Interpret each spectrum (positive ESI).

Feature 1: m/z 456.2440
97.101, 5 <C7H13+> / 107.085, 3 / 125.096, 16 <C8H13O+> / 135.080, 4 / 153.091, 5 <C9H13O2+> / 189.112, 11 <C9H17O4+> / 203.128, 33 <C10H19O4+> / 227.128, 16 <C12H19O4+> / 245.138, 8 <C12H21O5+> / 259.154, 100 <C13H23O5+> / 277.164, 7 <C13H25O6+> / 375.144, 4 / 393.154, 4 / 403.138, 4 / 403.174, 3 / 421.148, 8 / 421.184, 4 / 439.159, 6
Result: C19H38NO11+; most likely C19H34O11 as [M+NH4]+. No structure assigned. Likely class: Glycerolipids. RT = 5.2 min

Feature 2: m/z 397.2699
98.096, 2 <C6H12N+> / 138.055, 1 / 152.143, 1 / 182.154, 2 / 244.206, 3 <C17H26N+> / 261.232, 2 <C17H29N2+> / 262.216, 2 <C17H28NO+> / 273.148, 1 / 279.243, 43 <C17H31N2O+> / 291.122, 1 / 297.253, 20 <C17H33N2O2+> / 319.117, 1 / 361.248, 1 / 363.143, 1 / 379.259, 13 <C21H35N2O4+> / 381.153, 1 / 397.269, 100 <C21H37N2O5+ precursor>
Result: Ion formula probably C21H37N2O5+. RT = 5.3 min

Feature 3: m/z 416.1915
81.070, 7 <C6H9+> / 109.065, 5 <C7H9O+> / 111.044, 10 <C6H7O2+> / 127.075, 5 <C7H11O2+> / 137.060, 21 <C8H9O2+> / 149.060, 5 <C9H9O2+> / 155.070, 65 <C8H11O3+> / 167.070, 13 <C9H11O3+> / 195.065, 23 <C10H11O4+> / 213.076, 15 <C10H13O5+> / 227.091, 19 <C11H15O5+> / 245.102, 100 <C11H17O6+> / 335.148, 4 <C18H23O6+> / 353.159, 5 <C18H25O7+> / 363.143, 7 <C19H23O7+> / 367.138, 5 <C18H23O8+> / 381.154, 14 <C19H25O8+> / 399.164, 17 <C19H27O9+>
Result: C19H30NO9+; most likely C19H26O9 as [M+NH4]+. No structure assigned. RT = 5.3 min

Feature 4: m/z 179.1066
67.054, 14 <C5H7+> / 79.054, 13 <C6H7+> / 81.070, 19 <C6H9+> / 91.054, 34 <C7H7+> / 93.070, 14 <C7H9+> / 95.049, 10 <C6H7O+> / 105.070, 59 <C8H9+> / 107.085, 12 <C8H11+> / 109.065, 11 <C7H9O+> / 109.101, 9 <C8H13+> / 119.085, 22 <C9H11+> / 123.080, 14 <C8H11O+> / 133.101, 100 <C10H13+> / 137.096, 17 <C9H13O+> / 143.085, 8 / 151.112, 54 <C10H15O+> / 161.096, 28 <C11H13O+> / 179.106, 70 <C11H15O2+ precursor>
Result: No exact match. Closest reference: Dihydrojasmonic Acid, CCCCCC1C(=O)CCC1CC(=O)O ([M+H-2H2O]+ 177.1274), shifted by +1.9793 (+O -CH2). Ion formula C11H15O2+. Treat the relationship as a lead only. RT = 5.4 min

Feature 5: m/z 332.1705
101.059, 28 <C5H9O2+> / 109.065, 36 <C7H9O+> / 111.044, 40 <C6H7O2+> / 121.101, 19 <C9H13+> / 139.112, 17 <C9H15O+> / 167.106, 53 <C10H15O2+> / 169.086, 100 <C9H13O3+> / 173.096, 13 <C12H13O+> / 191.106, 29 <C12H15O2+> / 209.117, 31 <C12H17O3+> / 219.101, 25 <C13H15O3+> / 227.128, 32 <C12H19O4+> / 237.112, 24 <C13H17O4+> / 255.123, 33 <C13H19O5+> / 269.138, 18 <C14H21O5+> / 297.134, 21 <C15H21O6+> / 315.144, 13 <C15H23O7+> / 332.168, 14 <C15H26NO7+ precursor>
Result: C15H26NO7+; most likely C15H22O7 as [M+NH4]+. No structure assigned. RT = 5.4 min

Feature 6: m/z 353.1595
145.101, 50 <C11H13+> / 161.096, 52 <C11H13O+> / 173.096, 60 <C12H13O+> / 189.091, 50 <C12H13O2+> / 201.091, 61 <C13H13O2+> / 215.106, 64 <C14H15O2+> / 229.122, 57 <C15H17O2+> / 233.117, 50 <C14H17O3+> / 247.096, 50 <C14H15O4+> / 247.133, 60 <C15H19O3+> / 257.117, 76 <C16H17O3+> / 261.112, 69 <C15H17O4+> / 275.127, 81 <C16H19O4+> / 289.144, 76 <C17H21O4+> / 307.154, 76 <C17H23O5+> / 317.138, 83 <C18H21O5+> / 335.149, 100 <C18H23O6+> / 353.159, 100 <C18H25O7+ precursor>
Result: C18H25O7+; most likely C18H24O7 as [M+H]+. No structure assigned. RT = 5.4 min

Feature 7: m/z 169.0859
55.018, 4 / 67.054, 9 <C5H7+> / 79.054, 8 <C6H7+> / 81.070, 24 <C6H9+> / 91.054, 8 <C7H7+> / 93.070, 3 <C7H9+> / 95.049, 9 <C6H7O+> / 95.085, 19 <C7H11+> / 105.070, 15 / 109.065, 44 <C7H9O+> / 123.080, 100 <C8H11O+> / 127.075, 4 / 133.065, 5 <C9H9O+> / 141.070, 8 / 141.091, 3 / 151.075, 14 <C9H11O2+> / 154.077, 10 / 169.086, 40 <C9H13O3+ precursor>
Result: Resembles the [M+H]+ spectrum of FA 9:2 (m/z 155.1067); the precursor differs by +O -H2. So [M+H]+ of C9H12O3. The formula is firmer than the structure. RT = 5.5 min

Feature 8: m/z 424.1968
283.133, 15 <C18H19O3+> / 297.148, 15 <C19H21O3+> / 301.143, 19 <C18H21O4+> / 315.159, 21 <C19H23O4+> / 325.143, 17 <C20H21O4+> / 329.138, 19 <C19H21O5+> / 343.154, 38 <C20H23O5+> / 361.128, 22 <C19H21O7+> / 361.164, 48 <C20H25O6+> / 371.149, 39 <C21H23O6+> / 375.144, 18 / 389.123, 29 / 389.159, 96 <C21H25O7+> / 389.195, 18 / 406.187, 26 / 407.134, 33 / 407.170, 100 <C21H27O8+> / 424.197, 60 <C21H30NO8+ precursor>
Result: Ion formula C21H30NO8+; adduct and structure open. RT = 5.7 min

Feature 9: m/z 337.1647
145.101, 24 <C11H13+> / 173.096, 25 <C12H13O+> / 203.106, 28 <C13H15O2+> / 217.085, 26 <C13H13O3+> / 217.122, 27 <C14H17O2+> / 231.101, 34 <C14H15O3+> / 231.138, 25 <C15H19O2+> / 237.105, 37 / 259.096, 28 <C15H15O4+> / 259.132, 26 <C16H19O3+> / 273.148, 44 <C17H21O3+> / 277.106, 24 <C15H17O5+> / 277.143, 24 <C16H21O4+> / 291.122, 32 <C16H19O5+> / 291.159, 29 <C17H23O4+> / 301.143, 31 <C18H21O4+> / 319.153, 67 <C18H23O5+> / 337.163, 100 <C18H25O6+ precursor>
Result: C18H25O6+; most likely C18H24O6 as [M+H]+. No structure assigned. RT = 5.7 min

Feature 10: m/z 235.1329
105.070, 23 <C8H9+> / 119.085, 28 <C9H11+> / 123.080, 17 <C8H11O+> / 133.101, 21 <C10H13+> / 147.080, 25 <C10H11O+> / 147.117, 18 <C11H15+> / 149.059, 47 / 151.075, 15 / 157.101, 15 <C12H13+> / 161.096, 26 <C11H13O+> / 171.117, 15 <C13H15+> / 175.075, 29 <C11H11O2+> / 175.111, 40 <C12H15O+> / 179.070, 15 / 189.091, 21 <C12H13O2+> / 189.127, 27 <C13H17O+> / 217.122, 38 <C14H17O2+> / 235.133, 100 <C14H19O3+ precursor>
Result: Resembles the [M+H]+ spectrum of Damsin (C=C1C(=O)OC2C1CCC(C)C1CCC(=O)C12C, m/z 249.1485); the precursor differs by -CH2. Likely C14H18O3, observed as [M+H]+. The scaffold is a hypothesis. RT = 5.8 min

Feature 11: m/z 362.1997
100.039, 6 <C4H6NO2+> / 110.060, 12 <C6H8NO+> / 118.049, 10 <C4H8NO3+> / 128.070, 4 / 146.081, 2 / 192.068, 8 <C7H14NO3S+> / 210.079, 6 <C7H16NO4S+> / 280.190, 12 <C16H26NO3+> / 298.201, 100 <C16H28NO4+> / 344.189, 8 <C17H30NO4S+> / 362.199, 27 <C17H32NO5S+ precursor>
Result: C17H32NO5S+ fits the precursor and fragments; [M+H]+ of C17H31NO5S. Structure not assigned. RT = 5.8 min

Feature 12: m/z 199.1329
61.028, 8 / 67.054, 8 <C5H7+> / 71.049, 9 <C4H7O+> / 79.054, 22 <C6H7+> / 81.070, 13 <C6H9+> / 91.054, 11 <C7H7+> / 93.070, 31 <C7H9+> / 95.085, 18 <C7H11+> / 97.065, 33 <C6H9O+> / 105.070, 25 <C8H9+> / 119.085, 45 <C9H11+> / 121.101, 100 <C9H13+> / 123.080, 46 <C8H11O+> / 135.117, 17 <C10H15+> / 139.111, 27 <C9H15O+> / 145.101, 30 <C11H13+> / 163.111, 34 <C11H15O+> / 181.122, 23 <C11H17O2+>
Result: Level 3: related to the [M+H]+ ion of 3-hydroxy-8-undecenoic acid, CCC=CCCCCC(O)CC(=O)O, with -H2 (-2.0157 Da). Formula C11H18O3, [M+H]+. The scaffold is a hypothesis. RT = 5.9 min

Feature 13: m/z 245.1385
55.054, 59 <C4H7+> / 57.033, 28 <C3H5O+> / 67.054, 16 <C5H7+> / 79.054, 13 <C6H7+> / 81.070, 13 <C6H9+> / 83.085, 42 <C6H11+> / 97.101, 100 <C7H13+> / 107.085, 29 <C8H11+> / 125.096, 99 <C8H13O+> / 135.080, 12 <C9H11O+> / 143.085, 11 / 157.101, 16 / 171.101, 21 <C9H15O3+> / 171.117, 12 / 185.096, 14 / 189.112, 65 <C9H17O4+> / 199.112, 13 / 245.138, 66 <C12H21O5+ precursor>
Result: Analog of Diethyl 2-methyl-3-oxosuccinate (CCOC(=O)C(=O)C(C)C(=O)OCC); mass difference +42.0470, +C3H6. Likely C12H20O5, observed as [M+H]+. The scaffold is a hypothesis. RT = 6.1 min

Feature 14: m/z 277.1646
83.085, 30 <C6H11+> / 93.070, 20 <C7H9+> / 97.101, 76 <C7H13+> / 107.085, 39 <C8H11+> / 125.096, 100 <C8H13O+> / 135.080, 22 <C9H11O+> / 157.101, 25 <C12H13+> / 161.096, 18 <C11H13O+> / 171.117, 20 / 189.112, 26 <C9H17O4+> / 203.106, 19 / 203.128, 45 <C10H19O4+> / 217.086, 27 / 217.122, 27 / 227.127, 24 <C12H19O4+> / 231.138, 23 / 259.133, 19 / 259.154, 23 <C13H23O5+>
Result: C13H25O6+; most likely C13H24O6 as [M+H]+. No structure assigned. RT = 6.1 min.
Chance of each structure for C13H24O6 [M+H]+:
9-O-(2,3-dihydroxypropyl) 1-O-methyl nonanedioate, COC(=O)CCCCCCCC(=O)OCC(O)CO (in silico), p=7%
something else, p=93%

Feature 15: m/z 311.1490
83.049, 28 <C5H7O+> / 119.085, 19 <C9H11+> / 135.080, 17 <C9H11O+> / 173.096, 30 <C12H13O+> / 187.112, 33 <C13H15O+> / 191.106, 22 <C12H15O2+> / 201.091, 17 <C13H13O2+> / 205.122, 52 <C13H17O2+> / 215.106, 21 <C14H15O2+> / 219.101, 21 <C13H15O3+> / 233.117, 100 <C14H17O3+> / 237.127, 19 / 251.106, 19 / 251.128, 26 <C14H19O4+> / 265.143, 91 <C15H21O4+> / 279.123, 34 <C15H19O5+> / 293.138, 19 <C16H21O5+> / 311.147, 29 <C16H23O6+ precursor>
Result: C16H23O6+; most likely C16H22O6 as [M+H]+. No structure assigned. RT = 6.3 min

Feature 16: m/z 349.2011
107.085, 27 <C8H11+> / 145.101, 25 <C11H13+> / 159.117, 24 <C12H15+> / 161.096, 22 <C11H13O+> / 187.112, 23 <C13H15O+> / 189.127, 23 <C13H17O+> / 243.138, 23 <C16H19O2+> / 271.133, 22 <C17H19O3+> / 285.149, 22 <C18H21O3+> / 285.185, 33 <C19H25O2+> / 289.143, 23 <C17H21O4+> / 303.159, 30 <C18H23O4+> / 303.195, 92 <C19H27O3+> / 319.190, 33 <C19H27O4+> / 321.206, 82 <C19H29O4+> / 331.154, 38 / 331.190, 34 <C20H27O4+> / 349.201, 100 <C20H29O5+ precursor>
Result: Ion formula C20H29O5+; adduct and structure open. RT = 6.4 min

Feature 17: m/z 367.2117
107.085, 9 <C8H11+> / 119.085, 9 <C9H11+> / 133.065, 10 <C9H9O+> / 145.101, 9 <C11H13+> / 161.096, 10 <C11H13O+> / 175.111, 9 <C12H15O+> / 187.112, 9 <C13H15O+> / 189.127, 10 <C13H17O+> / 275.200, 10 <C18H27O2+> / 285.185, 13 <C19H25O2+> / 289.143, 9 <C17H21O4+> / 303.195, 55 <C19H27O3+> / 319.190, 22 <C19H27O4+> / 321.206, 64 <C19H29O4+> / 331.154, 9 / 331.191, 14 <C20H27O4+> / 349.164, 11 / 349.201, 100 <C20H29O5+>
Result: C20H31O6+; most likely C20H30O6 as [M+H]+. No structure assigned. RT = 6.4 min

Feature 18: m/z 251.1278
93.070, 30 <C7H9+> / 107.085, 33 <C8H11+> / 111.044, 48 <C6H7O2+> / 123.080, 33 <C8H11O+> / 131.085, 34 <C10H11+> / 135.080, 35 <C9H11O+> / 145.101, 47 <C11H13+> / 149.096, 43 <C10H13O+> / 159.117, 29 / 163.112, 34 <C11H15O+> / 173.096, 34 <C12H13O+> / 177.091, 32 <C11H13O2+> / 191.070, 32 / 191.107, 88 <C12H15O2+> / 205.122, 43 <C13H17O2+> / 223.133, 29 <C13H19O3+> / 233.117, 35 <C14H17O3+> / 251.127, 100 <C14H19O4+ precursor>
Result: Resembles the [M+H-2H2O]+ spectrum of Dihydroartemisinin (CC1CCC2C(C)C(O)OC3OC4(C)CCC1C32OO4, m/z 249.1485); the precursor differs by +O -CH2. Ion formula C14H19O4+. The formula is firmer than the structure. RT = 6.5 min

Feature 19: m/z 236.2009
71.049, 4 / 106.065, 5 <C7H8N+> / 107.085, 3 / 134.096, 7 <C9H12N+> / 149.120, 6 / 162.091, 5 / 162.128, 3 / 176.107, 9 / 176.143, 4 <C12H18N+> / 177.127, 5 <C12H17O+> / 190.159, 4 / 194.154, 9 <C12H20NO+> / 204.102, 3 / 208.169, 4 / 218.117, 3 / 218.154, 5 / 218.190, 100 <C15H24N+> / 236.201, 11 <C15H26NO+ precursor>
Result: C15H26NO+; most likely C15H25NO as [M+H]+. No structure assigned. RT = 6.5 min.
Chance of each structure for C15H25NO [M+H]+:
1-[4-(2-methylpropyl)phenyl]-2-(propan-2-ylamino)ethanol, CC(C)Cc1ccc(C(O)CNC(C)C)cc1, p=15%
something else, p=85%

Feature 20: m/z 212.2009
55.054, 1 <C4H7+> / 57.070, 8 <C4H9+> / 58.065, 3 <C3H8N+> / 67.054, 2 <C5H7+> / 69.070, 2 <C5H9+> / 71.085, 11 <C5H11+> / 81.070, 6 <C6H9+> / 83.085, 1 <C6H11+> / 85.101, 7 <C6H13+> / 95.085, 7 <C7H11+> / 137.132, 2 <C10H17+> / 152.107, 1 / 152.115, 1 / 155.143, 12 <C10H19O+> / 156.089, 1 / 170.105, 1 / 184.120, 1 / 212.201, 100 <C13H26NO+ precursor>
Result: Ion formula C13H26NO+; adduct and structure open. RT = 6.6 min

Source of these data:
Mass spectrometer: Orbitrap Fusion Lumos
Material: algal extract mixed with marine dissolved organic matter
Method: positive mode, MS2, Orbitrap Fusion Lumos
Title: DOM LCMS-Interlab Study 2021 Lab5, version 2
